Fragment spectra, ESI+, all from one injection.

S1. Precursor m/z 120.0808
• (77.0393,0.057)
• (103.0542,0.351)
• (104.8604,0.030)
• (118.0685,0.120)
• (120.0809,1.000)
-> The ion is C8H10N+. Estimated probability 1.00. RT = 0.6 min.
Assigned peaks: 77.0393 = C6H5+ (loss of C2H5N); 103.0542 = C8H7+ (loss of NH3); 120.0809 = precursor

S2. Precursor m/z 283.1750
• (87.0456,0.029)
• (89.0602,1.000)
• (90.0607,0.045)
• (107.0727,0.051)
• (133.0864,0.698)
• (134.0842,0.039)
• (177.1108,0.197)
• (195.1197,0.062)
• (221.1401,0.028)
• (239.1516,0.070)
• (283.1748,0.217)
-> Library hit: Hexaethylene glycol; C12H26O7; [M+H]+; C(COCCOCCO)OCCOCCOCCO. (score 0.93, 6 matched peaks). RT = 2.3 min.
Assigned peaks: 89.0602 = C4H9O2+ from *CCOCCO; 133.0864 = C6H13O3+ from *CCOCCOCCO; 283.1748 = precursor

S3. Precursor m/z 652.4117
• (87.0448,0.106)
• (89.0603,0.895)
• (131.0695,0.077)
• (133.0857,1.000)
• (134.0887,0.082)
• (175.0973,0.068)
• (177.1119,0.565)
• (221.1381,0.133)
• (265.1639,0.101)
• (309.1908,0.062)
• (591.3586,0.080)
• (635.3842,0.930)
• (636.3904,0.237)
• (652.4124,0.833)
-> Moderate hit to HO-PEG14-OH, OCCOCCOCCOCCOCCOCCOCCOCCOCCOCCOCCOCCOCCOCCO; C28H58O15 as [M+NH4]+. The formula is firmer than the structure. RT = 2.6 min.
Assigned peaks: 87.0448 = C4H7O2+; 89.0603 = C4H9O2+; 131.0695 = C6H11O3+; 133.0857 = C6H13O3+; 175.0973 = C8H15O4+; 177.1119 = C8H17O4+; 221.1381 = C10H21O5+; 652.4124 = precursor

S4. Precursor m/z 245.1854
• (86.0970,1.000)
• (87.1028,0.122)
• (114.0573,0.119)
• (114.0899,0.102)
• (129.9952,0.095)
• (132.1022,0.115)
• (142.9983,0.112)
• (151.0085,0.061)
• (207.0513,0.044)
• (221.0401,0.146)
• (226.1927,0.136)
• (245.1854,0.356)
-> C12H25N2O3+; most likely C12H24N2O3 as [M+H]+. No structure assigned. Class: Carboxylic acids and derivatives. Estimated probability 0.95. RT = 2.1 min.
Assigned peaks: 86.0970 = C5H12N+; 132.1022 = C6H14NO2+; 245.1854 = precursor
Structure candidates for C12H24N2O3 [M+H]+, most likely first: Leucylleucine, CC(C)CC(N)C(=O)NC(CC(C)C)C(=O)O (0.30); none of these (0.70)

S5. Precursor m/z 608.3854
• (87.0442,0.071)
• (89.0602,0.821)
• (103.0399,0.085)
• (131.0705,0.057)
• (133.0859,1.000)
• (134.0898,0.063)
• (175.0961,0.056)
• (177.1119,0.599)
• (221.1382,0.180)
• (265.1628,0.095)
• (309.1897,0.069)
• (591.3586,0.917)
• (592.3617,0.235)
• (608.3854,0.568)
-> Level 3: C26H54O14 | [M+NH4]+ | HO-PEG13-OH or isomer | OCCOCCOCCOCCOCCOCCOCCOCCOCCOCCOCCOCCOCCO. RT = 2.6 min.
Assigned peaks: 87.0442 = C4H7O2+; 89.0602 = C4H9O2+; 133.0859 = C6H13O3+; 177.1119 = C8H17O4+; 221.1382 = C10H21O5+; 608.3854 = precursor

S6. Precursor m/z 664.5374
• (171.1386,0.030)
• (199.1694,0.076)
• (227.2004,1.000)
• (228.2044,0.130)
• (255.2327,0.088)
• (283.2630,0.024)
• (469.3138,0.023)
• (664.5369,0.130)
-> C36H74NO9+; most likely C36H70O9 as [M+NH4]+. No structure assigned. Estimated probability 0.93. RT = 8.2 min.
Assigned peaks: 199.1694 = C12H23O2+; 227.2004 = C14H27O2+; 255.2327 = C16H31O2+; 664.5369 = precursor
Structure candidates for C36H70O9 [M+NH4]+, most likely first: CCCCCCCCCCCC(=O)OCCOCCOCCOCCOCCOCCOC(=O)CCCCCCCCCCC (0.30); none of these (0.70)

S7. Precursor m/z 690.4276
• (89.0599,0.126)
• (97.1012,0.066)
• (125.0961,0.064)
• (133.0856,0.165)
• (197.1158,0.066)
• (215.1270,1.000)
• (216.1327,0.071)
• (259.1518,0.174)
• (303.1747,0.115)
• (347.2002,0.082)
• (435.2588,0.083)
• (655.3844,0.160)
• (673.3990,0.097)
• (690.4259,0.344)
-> C31H64NO15+; most likely C31H60O15 as [M+NH4]+. No structure assigned. Estimated probability 0.92. RT = 3.0 min.
Assigned peaks: 89.0599 = C4H9O2+; 97.1012 = C7H13+; 125.0961 = C8H13O+; 133.0856 = C6H13O3+; 215.1270 = C11H19O4+; 303.1747 = C22H23O+; 347.2002 = C24H27O2+; 673.3990 = C31H61O15+ (loss of NH3); 690.4259 = precursor
Structure candidates for C31H60O15 [M+NH4]+, most likely first: O=C(O)CCCCCCCC(=O)OCCOCCOCCOCCOCCOCCOCCOCCOCCOCCOCCO (in silico) (0.19); none of these (0.81)

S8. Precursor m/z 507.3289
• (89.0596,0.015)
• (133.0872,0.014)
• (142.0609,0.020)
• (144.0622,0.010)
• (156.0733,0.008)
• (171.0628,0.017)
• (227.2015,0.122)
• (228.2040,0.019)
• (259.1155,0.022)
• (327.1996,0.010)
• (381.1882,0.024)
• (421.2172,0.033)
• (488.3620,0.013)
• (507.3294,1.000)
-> C27H48NaO7+; most likely C27H48O7 as [M+Na]+. No structure assigned. Class: Benzene and substituted derivatives. Another ion of the same compound would help confirm this. Estimated probability 0.91. RT = 5.2 min.
Assigned peaks: 171.0628 = C6H12NaO4+; 227.2015 = C14H27O2+; 259.1155 = C10H20NaO6+; 381.1882 = C18H30NaO7+; 507.3294 = precursor

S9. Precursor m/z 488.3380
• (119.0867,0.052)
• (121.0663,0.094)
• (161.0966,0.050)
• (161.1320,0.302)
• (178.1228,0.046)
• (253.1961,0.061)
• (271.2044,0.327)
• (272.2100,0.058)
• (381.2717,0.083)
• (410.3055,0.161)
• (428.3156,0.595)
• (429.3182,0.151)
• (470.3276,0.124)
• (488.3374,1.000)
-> C29H46NO5+; most likely C29H45NO5 as [M+H]+. No structure assigned. Estimated probability 0.95. RT = 3.6 min.
Assigned peaks: 161.0966 = C11H13O+; 161.1320 = C12H17+; 178.1228 = C11H16NO+; 253.1961 = C19H25+; 410.3055 = C27H40NO2+ (loss of C2H6O3); 428.3156 = C27H42NO3+ (loss of C2H4O2); 470.3276 = C29H44NO4+ (loss of H2O); 488.3374 = precursor

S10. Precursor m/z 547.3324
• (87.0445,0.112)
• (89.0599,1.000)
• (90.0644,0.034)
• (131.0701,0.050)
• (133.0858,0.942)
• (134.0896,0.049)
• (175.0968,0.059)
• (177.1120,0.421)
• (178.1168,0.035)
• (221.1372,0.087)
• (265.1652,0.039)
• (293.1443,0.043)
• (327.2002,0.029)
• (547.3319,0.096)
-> The ion is C24H51O13+. Estimated probability 0.99. RT = 2.6 min.
Assigned peaks: 87.0445 = C4H7O2+; 89.0599 = C4H9O2+; 131.0701 = C6H11O3+; 133.0858 = C6H13O3+; 175.0968 = C8H15O4+; 177.1120 = C8H17O4+; 547.3319 = precursor

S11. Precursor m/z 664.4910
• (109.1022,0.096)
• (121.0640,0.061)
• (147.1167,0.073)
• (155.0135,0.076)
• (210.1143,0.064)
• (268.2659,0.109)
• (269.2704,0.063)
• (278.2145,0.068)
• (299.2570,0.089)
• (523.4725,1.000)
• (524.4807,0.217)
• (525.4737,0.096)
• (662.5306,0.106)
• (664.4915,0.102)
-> phosphatidylethanolamine; PE 30:0; C35H70NO8P; [M+H]+. RT = 12.0 min.
Assigned peaks: 109.1022 = C8H13+; 121.0640 = C8H9O+; 147.1167 = C11H15+; 523.4725 = C33H63O4+; 664.4915 = precursor

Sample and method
Organism or sample type: Homo sapiens
Mass spectrometer: maXis
Extract: 90% ethanol
Material: feces (swab extract)
Title: AMG 500 09202016
